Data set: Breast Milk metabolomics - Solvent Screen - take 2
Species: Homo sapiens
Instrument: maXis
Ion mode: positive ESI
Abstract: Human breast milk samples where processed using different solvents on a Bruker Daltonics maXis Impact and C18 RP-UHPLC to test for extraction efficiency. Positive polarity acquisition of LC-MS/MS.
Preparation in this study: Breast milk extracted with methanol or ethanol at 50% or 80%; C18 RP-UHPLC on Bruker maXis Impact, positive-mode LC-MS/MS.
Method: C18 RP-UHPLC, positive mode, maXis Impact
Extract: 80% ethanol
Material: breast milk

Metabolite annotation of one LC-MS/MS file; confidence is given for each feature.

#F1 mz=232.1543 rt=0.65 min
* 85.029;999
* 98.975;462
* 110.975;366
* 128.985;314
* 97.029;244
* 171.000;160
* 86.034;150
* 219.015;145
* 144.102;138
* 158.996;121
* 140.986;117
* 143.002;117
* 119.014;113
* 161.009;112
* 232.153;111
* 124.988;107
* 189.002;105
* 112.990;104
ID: Fragments are those of a acylcarnitine. Mass fits CAR 4:0, C11H21NO4, as [M+H]+. Branching and the place of the chain on the backbone are not determined.
Assigned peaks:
- 232.153 precursor
- 144.102 C7H14NO2+ (C4H8O2 lost)
- 97.029 C5H5O2+
- 85.029 C4H5O2+

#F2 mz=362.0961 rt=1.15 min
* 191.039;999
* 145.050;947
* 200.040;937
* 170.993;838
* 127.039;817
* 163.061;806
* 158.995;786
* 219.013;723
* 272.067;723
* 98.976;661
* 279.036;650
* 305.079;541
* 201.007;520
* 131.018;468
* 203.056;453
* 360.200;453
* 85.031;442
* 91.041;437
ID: No confident match or formula.

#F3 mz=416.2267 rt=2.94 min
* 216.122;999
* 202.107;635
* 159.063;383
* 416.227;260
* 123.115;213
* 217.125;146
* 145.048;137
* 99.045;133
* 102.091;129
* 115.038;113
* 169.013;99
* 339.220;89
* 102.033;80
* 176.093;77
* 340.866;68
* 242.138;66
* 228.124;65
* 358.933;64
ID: C20H34NO8+; most likely C20H33NO8 as [M+H]+. No structure assigned. (p = 0.93).
Chance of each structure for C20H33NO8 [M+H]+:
- 17% COC(=O)CCC(=O)OCCN1C(C)(C)CC(OC(=O)CCC(=O)O)CC1(C)C (in silico)
- 83% not listed
Assigned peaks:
- 416.227 precursor
- 339.220 C19H31O5+ (CH3NO3 lost)
- 242.138 C12H20NO4+
- 228.124 C11H18NO4+
- 216.122 C10H18NO4+
- 202.107 C9H16NO4+
- 176.093 C7H14NO4+
- 169.013 C7H5O5+
- 145.048 C6H9O4+
- 115.038 C5H7O3+
- 102.091 C5H12NO+
- 102.033 C7H4N+
- 99.045 C5H7O2+

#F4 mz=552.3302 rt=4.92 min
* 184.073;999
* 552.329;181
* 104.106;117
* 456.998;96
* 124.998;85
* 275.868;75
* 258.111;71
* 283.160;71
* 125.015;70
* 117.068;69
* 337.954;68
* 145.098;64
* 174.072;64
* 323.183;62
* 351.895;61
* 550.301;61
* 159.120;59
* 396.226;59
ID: The ion is C26H51NO9P+. (p = 0.94).
Assigned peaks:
- 552.329 precursor
- 184.073 C5H15NO4P+
- 124.998 C2H6O4P+
- 104.106 C5H14NO+

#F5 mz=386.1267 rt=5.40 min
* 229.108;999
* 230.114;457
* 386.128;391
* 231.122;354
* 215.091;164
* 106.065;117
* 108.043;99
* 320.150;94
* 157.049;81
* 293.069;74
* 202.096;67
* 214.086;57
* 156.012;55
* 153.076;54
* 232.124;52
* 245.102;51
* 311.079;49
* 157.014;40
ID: C18H20N5O3S+; most likely C18H19N5O3S as [M+H]+. No structure assigned. Class: Benzene and substituted derivatives. (p = 0.95).
Chance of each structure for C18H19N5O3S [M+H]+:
- 11% Nc1ccc(S(=O)(=O)Nc2nc3ccccc3nc2N2CCOCC2)cc1
- 89% not listed
Assigned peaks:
- 386.128 precursor
- 320.150 C18H18N5O+ (H2O2S lost)
- 245.102 C12H13N4O2+
- 229.108 C12H13N4O+
- 214.086 C13H12NO2+
- 202.096 C11H12N3O+
- 156.012 C6H6NO2S+
- 153.076 C6H9N4O+
- 106.065 C7H8N+

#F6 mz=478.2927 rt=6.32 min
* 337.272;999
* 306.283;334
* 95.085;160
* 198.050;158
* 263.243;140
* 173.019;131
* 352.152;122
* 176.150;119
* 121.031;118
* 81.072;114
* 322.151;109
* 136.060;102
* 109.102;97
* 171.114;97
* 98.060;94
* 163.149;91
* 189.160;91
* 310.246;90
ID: Lipid: LPE 18:2 (C23H44NO7P, [M+H]+). Double-bond position and branching are not determined.
Assigned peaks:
- 352.152 C14H27NO7P+
- 337.272 C21H37O3+
- 198.050 C5H13NO5P+
- 173.019 C3H10O6P+
- 163.149 C12H19+
- 136.060 C4H10NO4+
- 109.102 C8H13+
- 98.060 C5H8NO+
- 95.085 C7H11+

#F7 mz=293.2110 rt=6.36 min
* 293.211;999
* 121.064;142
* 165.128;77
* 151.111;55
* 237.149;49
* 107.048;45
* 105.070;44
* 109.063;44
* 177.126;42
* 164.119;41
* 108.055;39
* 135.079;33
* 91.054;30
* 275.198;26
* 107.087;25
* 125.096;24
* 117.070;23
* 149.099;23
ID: Ion formula probably C18H29O3+. (p = 0.80).
Assigned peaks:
- 293.211 precursor
- 275.198 C18H27O2+ (H2O lost)
- 237.149 C14H21O3+ (C4H8 lost)
- 177.126 C12H17O+
- 165.128 C11H17O+
- 151.111 C10H15O+
- 135.079 C9H11O+
- 125.096 C8H13O+
- 121.064 C8H9O+
- 117.070 C9H9+
- 109.063 C7H9O+
- 107.087 C8H11+
- 107.048 C7H7O+
- 105.070 C8H9+
- 91.054 C7H7+

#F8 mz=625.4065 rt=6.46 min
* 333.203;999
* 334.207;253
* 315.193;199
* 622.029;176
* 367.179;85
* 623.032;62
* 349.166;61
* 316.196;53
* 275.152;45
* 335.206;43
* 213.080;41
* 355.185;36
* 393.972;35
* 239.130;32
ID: Unknown.

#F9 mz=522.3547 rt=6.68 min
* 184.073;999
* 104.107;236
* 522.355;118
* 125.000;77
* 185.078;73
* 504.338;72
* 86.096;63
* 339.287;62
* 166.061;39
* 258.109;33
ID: lysophosphatidylcholine; LPC 18:1; C26H52NO7P; [M+H]+.
Assigned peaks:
- 522.355 precursor
- 339.287 C21H39O3+
- 184.073 C5H15NO4P+
- 125.000 C2H6O4P+
- 104.107 C5H14NO+
- 86.096 C5H12N+

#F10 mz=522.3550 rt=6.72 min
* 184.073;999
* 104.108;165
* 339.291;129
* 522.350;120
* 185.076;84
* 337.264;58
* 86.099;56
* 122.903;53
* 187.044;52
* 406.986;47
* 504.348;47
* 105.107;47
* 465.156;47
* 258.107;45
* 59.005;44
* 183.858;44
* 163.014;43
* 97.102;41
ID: lysophosphatidylcholine; LPC 18:1; C26H52NO7P; [M+H]+.
Assigned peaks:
- 522.350 precursor
- 504.348 C26H51NO6P+ (H2O lost)
- 339.291 C21H39O3+
- 258.107 C8H21NO6P+
- 184.073 C5H15NO4P+
- 163.014 C5H8O4P+
- 104.108 C5H14NO+
- 97.102 C7H13+

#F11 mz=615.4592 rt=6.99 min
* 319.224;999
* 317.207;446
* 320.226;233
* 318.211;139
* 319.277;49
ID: The ion is C36H64NaO6+. (p = 0.90).
Assigned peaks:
- 317.207 C18H30NaO3+

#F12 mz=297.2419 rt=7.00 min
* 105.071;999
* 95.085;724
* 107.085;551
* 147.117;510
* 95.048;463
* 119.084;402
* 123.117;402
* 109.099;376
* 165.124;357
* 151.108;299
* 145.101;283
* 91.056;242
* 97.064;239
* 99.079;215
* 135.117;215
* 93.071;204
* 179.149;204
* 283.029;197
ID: The ion is C18H33O3+. (p = 1.00).
Assigned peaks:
- 147.117 C11H15+
- 145.101 C11H13+
- 135.117 C10H15+
- 123.117 C9H15+
- 119.084 C9H11+
- 107.085 C8H11+
- 105.071 C8H9+
- 99.079 C6H11O+
- 97.064 C6H9O+
- 95.085 C7H11+
- 95.048 C6H7O+
- 93.071 C7H9+
- 91.056 C7H7+

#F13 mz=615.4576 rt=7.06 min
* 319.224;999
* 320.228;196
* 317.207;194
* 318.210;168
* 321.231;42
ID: The ion is C36H64NaO6+. (p = 0.90).
Assigned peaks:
- 317.207 C18H30NaO3+

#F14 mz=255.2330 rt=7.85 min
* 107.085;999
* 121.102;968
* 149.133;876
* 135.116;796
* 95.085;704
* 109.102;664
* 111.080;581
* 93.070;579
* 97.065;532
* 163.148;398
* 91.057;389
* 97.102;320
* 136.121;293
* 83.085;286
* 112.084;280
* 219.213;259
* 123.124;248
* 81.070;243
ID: The ion is C16H31O2+. Class: Fatty Acyls. (p = 1.00).
Assigned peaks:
- 219.213 C16H27+ (2 H2O lost)
- 135.116 C10H15+
- 121.102 C9H13+
- 111.080 C7H11O+
- 109.102 C8H13+
- 107.085 C8H11+
- 97.102 C7H13+
- 97.065 C6H9O+
- 95.085 C7H11+
- 93.070 C7H9+
- 83.085 C6H11+
- 81.070 C6H9+

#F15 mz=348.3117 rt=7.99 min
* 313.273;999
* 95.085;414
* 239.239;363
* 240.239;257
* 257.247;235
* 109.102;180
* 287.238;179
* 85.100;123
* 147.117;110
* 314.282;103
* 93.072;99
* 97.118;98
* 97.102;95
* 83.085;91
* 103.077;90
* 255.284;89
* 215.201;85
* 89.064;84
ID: The ion is C19H42NO4+. (p = 0.99).
Assigned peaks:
- 313.273 C19H37O3+ (H2O + NH3 lost)
- 257.247 C16H33O2+ (C3H9NO2 lost)
- 239.239 C16H31O+
- 215.201 C13H27O2+
- 147.117 C11H15+
- 109.102 C8H13+
- 97.102 C7H13+
- 95.085 C7H11+
- 85.100 C6H13+
- 83.085 C6H11+

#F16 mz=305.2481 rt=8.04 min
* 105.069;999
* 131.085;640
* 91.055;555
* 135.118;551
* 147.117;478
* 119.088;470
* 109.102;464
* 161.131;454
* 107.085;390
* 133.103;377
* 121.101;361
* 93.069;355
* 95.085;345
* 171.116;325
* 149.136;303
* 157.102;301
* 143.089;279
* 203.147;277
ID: The ion is C20H33O2+. (p = 1.00).
Assigned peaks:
- 161.131 C12H17+
- 157.102 C12H13+
- 147.117 C11H15+
- 135.118 C10H15+
- 133.103 C10H13+
- 131.085 C10H11+
- 121.101 C9H13+
- 109.102 C8H13+
- 107.085 C8H11+
- 105.069 C8H9+
- 95.085 C7H11+
- 93.069 C7H9+
- 91.055 C7H7+

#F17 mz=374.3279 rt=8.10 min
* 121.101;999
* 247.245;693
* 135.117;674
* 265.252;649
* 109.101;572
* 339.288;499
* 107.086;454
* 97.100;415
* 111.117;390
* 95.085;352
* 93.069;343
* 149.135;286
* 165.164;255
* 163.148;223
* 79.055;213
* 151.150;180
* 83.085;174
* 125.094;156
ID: C21H44NO4+; most likely C21H40O4 as [M+NH4]+. No structure assigned. Class: Glycerolipids. (p = 0.95).
Assigned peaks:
- 339.288 C21H39O3+ (H2O + NH3 lost)
- 265.252 C18H33O+
- 165.164 C12H21+
- 163.148 C12H19+
- 151.150 C11H19+
- 135.117 C10H15+
- 125.094 C8H13O+
- 121.101 C9H13+
- 111.117 C8H15+
- 109.101 C8H13+
- 107.086 C8H11+
- 97.100 C7H13+
- 95.085 C7H11+
- 93.069 C7H9+
- 83.085 C6H11+
- 79.055 C6H7+

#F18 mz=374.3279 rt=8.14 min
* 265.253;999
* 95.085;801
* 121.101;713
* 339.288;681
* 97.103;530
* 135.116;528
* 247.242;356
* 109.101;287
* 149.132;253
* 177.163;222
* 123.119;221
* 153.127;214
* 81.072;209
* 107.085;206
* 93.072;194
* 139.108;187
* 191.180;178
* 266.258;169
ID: [M+NH4]+ of C21H40O4. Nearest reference: MG 18:1; the fit is partial. The chain is known only by its carbons and double bonds. Class: monoacylglycerol.
Assigned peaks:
- 339.288 C21H39O3+ (H2O + NH3 lost)
- 265.253 C18H33O+
- 247.242 C18H31+
- 191.180 C14H23+
- 177.163 C13H21+
- 153.127 C10H17O+
- 149.132 C11H17+
- 135.116 C10H15+
- 121.101 C9H13+
- 109.101 C8H13+
- 107.085 C8H11+
- 97.103 C7H13+
- 95.085 C7H11+
- 81.072 C6H9+
